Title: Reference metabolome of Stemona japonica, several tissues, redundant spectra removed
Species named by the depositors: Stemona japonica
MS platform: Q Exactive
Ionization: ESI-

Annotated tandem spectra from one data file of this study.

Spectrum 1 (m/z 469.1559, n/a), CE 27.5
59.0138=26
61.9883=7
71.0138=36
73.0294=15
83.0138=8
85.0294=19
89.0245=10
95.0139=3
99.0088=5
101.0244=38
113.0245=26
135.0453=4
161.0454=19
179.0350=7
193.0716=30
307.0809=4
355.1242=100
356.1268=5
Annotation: Formula only (level 4): ion C18H29O14-; adduct uncertain.
Annotated peaks: 59.0138 = C2H3O2- | 71.0138 = C3H3O2- | 73.0294 = C3H5O2- | 83.0138 = C4H3O2- | 85.0294 = C4H5O2- | 89.0245 = C3H5O3- | 99.0088 = C4H3O3- | 101.0244 = C4H5O3- | 113.0245 = C5H5O3- | 135.0453 = C8H7O2- | 161.0454 = C6H9O5- | 179.0350 = C9H7O4- | 193.0716 = C7H13O6- | 355.1242 = C13H23O11-

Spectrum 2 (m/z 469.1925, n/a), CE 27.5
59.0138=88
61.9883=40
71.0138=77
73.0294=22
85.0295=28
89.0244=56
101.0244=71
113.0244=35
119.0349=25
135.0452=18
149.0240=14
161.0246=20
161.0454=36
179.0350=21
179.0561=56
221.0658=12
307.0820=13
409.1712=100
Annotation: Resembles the [M+CH3COO]- spectrum of Trehalose (OCC1OC(OC2OC(CO)C(O)C(O)C2O)C(O)C(O)C1O, m/z 401.1301); the precursor differs by +C5H8. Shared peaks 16, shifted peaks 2. So [M+CH3COO]- of C17H30O11. The formula is firmer than the structure.
Annotated peaks: 59.0138 = C2H3O2- | 71.0138 = C3H3O2- | 73.0294 = C3H5O2- | 85.0295 = C4H5O2- | 89.0244 = C3H5O3- | 101.0244 = C4H5O3- | 113.0244 = C5H5O3- | 119.0349 = C4H7O4- | 161.0454 = C6H9O5- | 179.0561 = C6H11O6- | 409.1712 = C17H29O11-

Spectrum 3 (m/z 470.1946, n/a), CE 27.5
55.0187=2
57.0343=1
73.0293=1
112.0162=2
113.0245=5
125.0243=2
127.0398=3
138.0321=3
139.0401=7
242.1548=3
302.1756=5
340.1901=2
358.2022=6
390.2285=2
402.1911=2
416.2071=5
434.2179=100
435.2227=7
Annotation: C23H33ClNO7-; most likely C23H33NO7 as [M+Cl]-. No structure assigned.
Annotated peaks: 113.0245 = C5H5O3- | 139.0401 = C7H7O3- | 302.1756 = C18H24NO3- | 358.2022 = C21H28NO4- | 416.2071 = C23H30NO6- | 434.2179 = C23H32NO7-
Candidates for C23H33NO7 [M+Cl]-, with the chance of each: protostemodiol, COc1c(C(=O)C(C)C2C(O)CCCN3C(C4CC(C)C(=O)O4)CCC23)oc(O)c1C: 0.18 | other: 0.82

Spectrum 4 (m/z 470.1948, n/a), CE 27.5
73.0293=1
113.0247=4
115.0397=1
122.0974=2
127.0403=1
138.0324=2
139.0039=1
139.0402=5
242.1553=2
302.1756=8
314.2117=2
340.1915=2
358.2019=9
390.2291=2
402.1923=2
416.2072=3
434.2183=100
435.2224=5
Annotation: C23H33ClNO7-; most likely C23H33NO7 as [M+Cl]-. No structure assigned.
Annotated peaks: 139.0402 = C7H7O3- | 302.1756 = C18H24NO3- | 358.2019 = C21H28NO4- | 434.2183 = C23H32NO7-
Candidates for C23H33NO7 [M+Cl]-, with the chance of each: protostemodiol, COc1c(C(=O)C(C)C2C(O)CCCN3C(C4CC(C)C(=O)O4)CCC23)oc(O)c1C: 0.18 | other: 0.82

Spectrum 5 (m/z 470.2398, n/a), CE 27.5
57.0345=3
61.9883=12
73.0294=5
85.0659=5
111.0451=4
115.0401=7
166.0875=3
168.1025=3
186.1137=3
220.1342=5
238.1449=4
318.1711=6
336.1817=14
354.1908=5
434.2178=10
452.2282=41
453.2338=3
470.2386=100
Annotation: Best ion formula, uncertain: C23H36NO9-.
Annotated peaks: 57.0345 = C3H5O- | 73.0294 = C3H5O2- | 85.0659 = C5H9O- | 111.0451 = C6H7O2- | 115.0401 = C5H7O3- | 166.0875 = C9H12NO2- | 168.1025 = C9H14NO2- | 186.1137 = C9H16NO3- | 220.1342 = C13H18NO2- | 238.1449 = C13H20NO3- | 318.1711 = C18H24NO4- | 336.1817 = C18H26NO5- | 434.2178 = C23H32NO7- | 452.2282 = C23H34NO8- | 470.2386 = precursor

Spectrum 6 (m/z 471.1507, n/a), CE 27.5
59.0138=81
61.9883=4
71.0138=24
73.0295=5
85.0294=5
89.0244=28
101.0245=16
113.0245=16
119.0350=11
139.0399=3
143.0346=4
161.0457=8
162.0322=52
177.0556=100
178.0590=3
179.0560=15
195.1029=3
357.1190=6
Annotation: C21H27O12-; most likely C21H28O12 as [M-H]-. No structure assigned.
Annotated peaks: 59.0138 = C2H3O2- | 71.0138 = C3H3O2- | 73.0295 = C3H5O2- | 85.0294 = C4H5O2- | 89.0244 = C3H5O3- | 101.0245 = C4H5O3- | 113.0245 = C5H5O3- | 119.0350 = C4H7O4- | 161.0457 = C6H9O5- | 162.0322 = C9H6O3-• | 177.0556 = C10H9O3- | 179.0560 = C6H11O6- | 357.1190 = C16H21O9-

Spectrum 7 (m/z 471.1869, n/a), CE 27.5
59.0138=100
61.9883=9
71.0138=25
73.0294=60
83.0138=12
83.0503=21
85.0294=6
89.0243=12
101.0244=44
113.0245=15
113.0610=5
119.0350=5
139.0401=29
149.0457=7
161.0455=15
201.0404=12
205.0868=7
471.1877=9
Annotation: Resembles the [M-H]- spectrum of Rosarin (OCC1OC(OCC2OC(OCC=Cc3ccccc3)C(O)C(O)C2O)C(O)C1O, m/z 427.1610); the precursor differs by +C2H4O. 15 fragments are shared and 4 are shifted. Ion C22H31O11-, neutral C22H32O11. The link is tentative.
Annotated peaks: 59.0138 = C2H3O2- | 71.0138 = C3H3O2- | 73.0294 = C3H5O2- | 83.0138 = C4H3O2- | 85.0294 = C4H5O2- | 89.0243 = C3H5O3- | 101.0244 = C4H5O3- | 113.0245 = C5H5O3- | 113.0610 = C6H9O2- | 119.0350 = C4H7O4- | 139.0401 = C7H7O3- | 161.0455 = C6H9O5- | 471.1877 = precursor

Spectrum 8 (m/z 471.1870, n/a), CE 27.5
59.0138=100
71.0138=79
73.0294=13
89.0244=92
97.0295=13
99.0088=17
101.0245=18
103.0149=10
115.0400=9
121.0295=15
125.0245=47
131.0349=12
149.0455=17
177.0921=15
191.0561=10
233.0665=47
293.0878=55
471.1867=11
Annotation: C22H32O11, [M-H]-, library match (level 2). SMILES C1(O)C(OCC2OC(Oc3ccc(O)c(CC=C(C)C)c3)C(O)C(O)C2O)OCC1(O)CO No standard was run, so an isomer is possible. (Organic oxygen compounds > Organooxygen compounds).
Annotated peaks: 59.0138 = C2H3O2- | 71.0138 = C3H3O2- | 73.0294 = C3H5O2- | 89.0244 = C3H5O3- | 97.0295 = C5H5O2- | 99.0088 = C4H3O3- | 101.0245 = C4H5O3- | 115.0400 = C5H7O3- | 125.0245 = C6H5O3- | 131.0349 = C5H7O4- | 149.0455 = C5H9O5- | 177.0921 = C11H13O2- | 191.0561 = C7H11O6- | 233.0665 = C9H13O7- | 293.0878 = C11H17O9- | 471.1867 = precursor

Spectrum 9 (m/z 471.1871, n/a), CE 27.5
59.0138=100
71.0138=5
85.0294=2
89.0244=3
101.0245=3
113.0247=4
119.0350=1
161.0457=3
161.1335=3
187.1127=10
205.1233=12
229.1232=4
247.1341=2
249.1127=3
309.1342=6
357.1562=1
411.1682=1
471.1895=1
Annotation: C22H31O11-; most likely C22H32O11 as [M-H]-. No structure assigned. Likely class: Prenol lipids.
Annotated peaks: 59.0138 = C2H3O2- | 71.0138 = C3H3O2- | 113.0247 = C5H5O3- | 187.1127 = C13H15O- | 205.1233 = C13H17O2- | 309.1342 = C16H21O6- | 471.1895 = precursor

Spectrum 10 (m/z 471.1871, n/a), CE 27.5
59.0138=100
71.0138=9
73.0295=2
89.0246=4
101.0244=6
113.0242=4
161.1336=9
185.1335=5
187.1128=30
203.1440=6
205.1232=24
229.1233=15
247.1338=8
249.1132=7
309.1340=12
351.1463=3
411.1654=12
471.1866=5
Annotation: Ion formula C22H31O11-; adduct and structure open. Likely class: Prenol lipids.
Annotated peaks: 59.0138 = C2H3O2- | 71.0138 = C3H3O2- | 89.0246 = C3H5O3- | 101.0244 = C4H5O3- | 161.1336 = C12H17- | 185.1335 = C14H17- | 187.1128 = C13H15O- | 203.1440 = C14H19O- | 205.1232 = C13H17O2- | 229.1233 = C15H17O2- | 247.1338 = C15H19O3- | 249.1132 = C14H17O4- | 309.1340 = C16H21O6- | 411.1654 = C20H27O9- | 471.1866 = precursor

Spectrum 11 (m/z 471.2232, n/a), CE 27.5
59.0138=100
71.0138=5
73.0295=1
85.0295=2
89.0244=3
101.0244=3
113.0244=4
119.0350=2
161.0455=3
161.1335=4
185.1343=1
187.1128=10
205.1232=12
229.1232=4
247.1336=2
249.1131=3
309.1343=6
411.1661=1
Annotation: Best ion formula, uncertain: C23H35O10-.
Annotated peaks: 59.0138 = C2H3O2- | 71.0138 = C3H3O2- | 113.0244 = C5H5O3- | 161.1335 = C12H17- | 187.1128 = C13H15O- | 205.1232 = C13H17O2- | 309.1343 = C16H21O6-

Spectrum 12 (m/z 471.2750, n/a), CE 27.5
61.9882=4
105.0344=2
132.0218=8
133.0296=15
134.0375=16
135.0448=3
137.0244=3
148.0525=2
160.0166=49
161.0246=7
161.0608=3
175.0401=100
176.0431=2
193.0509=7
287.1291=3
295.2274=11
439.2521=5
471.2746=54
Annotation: C28H39O6-; most likely C28H40O6 as [M-H]-. No structure assigned.
Annotated peaks: 133.0296 = C8H5O2- | 134.0375 = C8H6O2-• | 161.0246 = C9H5O3- | 175.0401 = C10H7O3- | 193.0509 = C10H9O4- | 295.2274 = C18H31O3- | 471.2746 = precursor
Candidates for C28H40O6 [M-H]-, with the chance of each: COc1cc(C=CC(=O)OCCCCCC=CCC=CCCCCCCCC(=O)O)ccc1O (in silico): 0.11 | COc1cc(C=CC(=O)OC(C)CCCC=CCC=CCCCCCCCC(=O)O)ccc1O (in silico): 0.04 | other: 0.85

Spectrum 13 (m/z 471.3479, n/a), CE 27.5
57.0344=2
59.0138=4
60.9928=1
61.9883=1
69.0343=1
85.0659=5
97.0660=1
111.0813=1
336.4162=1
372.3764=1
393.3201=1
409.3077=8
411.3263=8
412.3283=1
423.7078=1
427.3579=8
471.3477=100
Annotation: Ion formula C30H47O4-; adduct and structure open.
Annotated peaks: 57.0344 = C3H5O- | 59.0138 = C2H3O2- | 60.9928 = CHO3- | 69.0343 = C4H5O- | 85.0659 = C5H9O- | 97.0660 = C6H9O- | 111.0813 = C7H11O- | 411.3263 = C28H43O2- | 427.3579 = C29H47O2- | 471.3477 = precursor

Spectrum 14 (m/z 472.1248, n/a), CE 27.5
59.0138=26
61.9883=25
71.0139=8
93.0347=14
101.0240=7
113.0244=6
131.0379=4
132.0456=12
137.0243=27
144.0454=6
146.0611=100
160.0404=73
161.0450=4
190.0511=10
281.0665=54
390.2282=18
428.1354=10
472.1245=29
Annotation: Precursor ion composition C23H22NO10-; no structure assigned.
Annotated peaks: 59.0138 = C2H3O2- | 71.0139 = C3H3O2- | 93.0347 = C6H5O- | 101.0240 = C4H5O3- | 113.0244 = C5H5O3- | 132.0456 = C8H6NO- | 137.0243 = C7H5O3- | 144.0454 = C9H6NO- | 146.0611 = C9H8NO- | 160.0404 = C9H6NO2- | 190.0511 = C10H8NO3- | 281.0665 = C13H13O7- | 428.1354 = C22H22NO8- | 472.1245 = precursor

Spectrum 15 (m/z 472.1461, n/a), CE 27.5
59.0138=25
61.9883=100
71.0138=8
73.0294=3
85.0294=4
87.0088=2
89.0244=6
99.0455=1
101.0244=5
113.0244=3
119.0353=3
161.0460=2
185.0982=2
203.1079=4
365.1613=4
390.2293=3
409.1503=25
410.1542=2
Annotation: Formula only (level 4): ion C20H26NO12-; adduct uncertain.
Annotated peaks: 59.0138 = C2H3O2- | 71.0138 = C3H3O2- | 89.0244 = C3H5O3- | 101.0244 = C4H5O3- | 365.1613 = C19H25O7-

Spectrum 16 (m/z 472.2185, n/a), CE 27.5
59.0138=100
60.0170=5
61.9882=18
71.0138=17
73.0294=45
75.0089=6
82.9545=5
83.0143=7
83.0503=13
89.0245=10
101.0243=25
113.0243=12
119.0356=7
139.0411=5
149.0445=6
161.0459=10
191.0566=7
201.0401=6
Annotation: Ion formula C22H34NO10-; adduct and structure open.
Annotated peaks: 59.0138 = C2H3O2- | 71.0138 = C3H3O2- | 73.0294 = C3H5O2- | 75.0089 = C2H3O3- | 83.0143 = C4H3O2- | 83.0503 = C5H7O- | 89.0245 = C3H5O3- | 101.0243 = C4H5O3- | 113.0243 = C5H5O3- | 119.0356 = C4H7O4- | 139.0411 = C7H7O3- | 161.0459 = C6H9O5- | 191.0566 = C7H11O6- | 201.0401 = C8H9O6-

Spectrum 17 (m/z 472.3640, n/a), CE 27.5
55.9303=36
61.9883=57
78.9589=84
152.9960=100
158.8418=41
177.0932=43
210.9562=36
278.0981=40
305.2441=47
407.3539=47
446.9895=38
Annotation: No confident match or formula.

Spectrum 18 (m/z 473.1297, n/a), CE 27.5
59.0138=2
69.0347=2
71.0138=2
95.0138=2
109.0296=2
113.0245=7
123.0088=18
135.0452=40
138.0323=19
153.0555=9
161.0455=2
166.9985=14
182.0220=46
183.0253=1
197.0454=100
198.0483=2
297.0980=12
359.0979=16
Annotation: C20H25O13-; most likely C20H26O13 as [M-H]-. No structure assigned. Likely class: Tannins.
Annotated peaks: 113.0245 = C5H5O3- | 135.0452 = C8H7O2- | 138.0323 = C7H6O3-• | 153.0555 = C8H9O3- | 182.0220 = C8H6O5-• | 197.0454 = C9H9O5- | 297.0980 = C14H17O7- | 359.0979 = C15H19O10-

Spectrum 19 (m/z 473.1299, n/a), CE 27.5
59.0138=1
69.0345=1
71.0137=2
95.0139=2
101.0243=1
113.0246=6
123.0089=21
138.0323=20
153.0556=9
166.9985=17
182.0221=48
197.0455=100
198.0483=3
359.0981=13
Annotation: C20H25O13-; most likely C20H26O13 as [M-H]-. No structure assigned. Likely class: Tannins.
Annotated peaks: 113.0246 = C5H5O3- | 138.0323 = C7H6O3-• | 153.0556 = C8H9O3- | 182.0221 = C8H6O5-• | 197.0455 = C9H9O5- | 359.0981 = C15H19O10-

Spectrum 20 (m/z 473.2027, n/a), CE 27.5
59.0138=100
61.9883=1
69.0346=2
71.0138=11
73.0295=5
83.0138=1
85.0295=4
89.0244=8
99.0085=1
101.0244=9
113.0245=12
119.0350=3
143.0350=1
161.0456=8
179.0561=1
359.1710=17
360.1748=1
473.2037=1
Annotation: Ion formula C22H33O11-; adduct and structure open.
Annotated peaks: 59.0138 = C2H3O2- | 71.0138 = C3H3O2- | 73.0295 = C3H5O2- | 89.0244 = C3H5O3- | 101.0244 = C4H5O3- | 113.0245 = C5H5O3- | 161.0456 = C6H9O5- | 359.1710 = C17H27O8- | 473.2037 = precursor
